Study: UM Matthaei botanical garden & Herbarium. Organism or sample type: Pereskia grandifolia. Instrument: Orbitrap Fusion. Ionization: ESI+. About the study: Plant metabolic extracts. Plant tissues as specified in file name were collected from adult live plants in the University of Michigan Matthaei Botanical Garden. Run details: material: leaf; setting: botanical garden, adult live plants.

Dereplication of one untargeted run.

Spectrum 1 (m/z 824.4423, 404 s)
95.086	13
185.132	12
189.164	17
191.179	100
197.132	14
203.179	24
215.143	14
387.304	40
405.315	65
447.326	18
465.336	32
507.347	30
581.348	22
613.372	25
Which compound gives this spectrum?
C42H66NO15+; most likely C42H62O15 as [M+NH4]+. No structure assigned. Confidence 0.96.
Fragment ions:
  613.372: C36H53O8+
  581.348: C35H49O7+
  507.347: C33H47O4+
  465.336: C31H45O3+
  447.326: C31H43O2+
  405.315: C29H41O+
  387.304: C29H39+
  215.143: C15H19O+
  203.179: C15H23+
  197.132: C15H17+
  191.179: C14H23+
  189.164: C14H21+
  185.132: C14H17+
  95.086: C7H11+

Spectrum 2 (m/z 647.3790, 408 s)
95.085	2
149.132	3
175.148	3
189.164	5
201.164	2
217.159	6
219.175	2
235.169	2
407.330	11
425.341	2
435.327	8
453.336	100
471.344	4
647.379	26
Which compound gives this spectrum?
[M+H]+ of Monoglucuronylglycyrrhetinic acid (C36H54O10); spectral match. CC1(C(=O)O)CCC2(C)CCC3(C)C(=CC(=O)C4C5(C)CCC(OC6OC(C(=O)O)C(O)C(O)C6O)C(C)(C)C5CCC43C)C2C1 Stereochemistry is not determined. Compound class: Lipids and lipid-like molecules / Prenol lipids.
Fragment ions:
  647.379: C36H55O10+ precursor
  453.336: C30H45O3+
  407.330: C29H43O+
  235.169: C15H23O2+
  217.159: C15H21O+
  189.164: C14H21+
  149.132: C11H17+
  95.085: C7H11+

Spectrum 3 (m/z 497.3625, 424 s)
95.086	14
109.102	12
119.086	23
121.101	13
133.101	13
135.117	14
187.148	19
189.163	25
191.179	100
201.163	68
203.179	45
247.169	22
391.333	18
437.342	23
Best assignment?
The ion is C32H49O4+. Confidence 1.00.
Fragment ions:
  437.342: C30H45O2+ (loss of C2H4O2)
  247.169: C16H23O2+
  203.179: C15H23+
  201.163: C15H21+
  191.179: C14H23+
  189.163: C14H21+
  187.148: C14H19+
  135.117: C10H15+
  133.101: C10H13+
  121.101: C9H13+
  119.086: C9H11+
  109.102: C8H13+
  95.086: C7H11+

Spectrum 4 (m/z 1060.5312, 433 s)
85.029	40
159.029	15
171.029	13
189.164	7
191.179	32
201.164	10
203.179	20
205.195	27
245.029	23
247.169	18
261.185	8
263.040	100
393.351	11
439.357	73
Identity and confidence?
C51H82NO22+; most likely C51H78O22 as [M+NH4]+. No structure assigned. Likely class: Prenol lipids. Confidence 0.97.
Fragment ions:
  439.357: C30H47O2+
  393.351: C29H45+
  263.040: C9H11O9+
  261.185: C17H25O2+
  247.169: C16H23O2+
  245.029: C9H9O8+
  205.195: C15H25+
  203.179: C15H23+
  201.164: C15H21+
  191.179: C14H23+
  189.164: C14H21+
  171.029: C7H7O5+
  159.029: C6H7O5+
  85.029: C4H5O2+

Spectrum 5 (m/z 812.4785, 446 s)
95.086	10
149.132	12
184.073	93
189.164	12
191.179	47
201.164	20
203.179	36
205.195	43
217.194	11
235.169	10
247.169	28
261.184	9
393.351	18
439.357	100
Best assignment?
Tentative: Olean-12-en-28-oic acid, 3-[(3-O-beta-D-glucopyranosyl-beta-D-glucopyranuronosyl)oxy]-, (3beta)- (C42H66O14, [M+NH4]+), CC1(C)CCC2(C(=O)O)CCC3(C)C(=CCC4C5(C)CCC(OC6OC(C(=O)O)C(O)C(OC7OC(CO)C(O)C(O)C7O)C6O)C(C)(C)C5CCC43C)C2C1, or a close isomer. Could also be Zingibroside R1 (CC1(C)CCC2(C(=O)O)CCC3(C)C(=CCC4C5(C)CCC(OC6OC(C(=O)O)C(O)C(O)C6OC6OC(CO)C(O)C(O)C6O)C(C)(C)C5CCC43C)C2C1). Compound class: Lipids and lipid-like molecules / Prenol lipids.
Fragment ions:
  439.357: C30H47O2+
  393.351: C29H45+
  261.184: C17H25O2+
  247.169: C16H23O2+
  235.169: C15H23O2+
  217.194: C16H25+
  205.195: C15H25+
  203.179: C15H23+
  201.164: C15H21+
  191.179: C14H23+
  189.164: C14H21+
  149.132: C11H17+
  95.086: C7H11+

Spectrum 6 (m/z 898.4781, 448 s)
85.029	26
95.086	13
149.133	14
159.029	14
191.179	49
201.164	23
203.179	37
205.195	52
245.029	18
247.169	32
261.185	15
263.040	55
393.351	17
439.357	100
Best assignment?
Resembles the [M+NH4]+ spectrum of Zingibroside R1 (CC1(C)CCC2(C(=O)O)CCC3(C)C(=CCC4C5(C)CCC(OC6OC(C(=O)O)C(O)C(O)C6OC6OC(CO)C(O)C(O)C6O)C(C)(C)C5CCC43C)C2C1, m/z 812.4791); the precursor differs by +C3H2O3. Formula C45H68O17, [M+NH4]+. The link is tentative.
Fragment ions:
  439.357: C30H47O2+
  393.351: C29H45+
  261.185: C17H25O2+
  247.169: C16H23O2+
  245.029: C9H9O8+
  205.195: C15H25+
  203.179: C15H23+
  201.164: C15H21+
  191.179: C14H23+
  159.029: C6H7O5+
  149.133: C11H17+
  95.086: C7H11+
  85.029: C4H5O2+
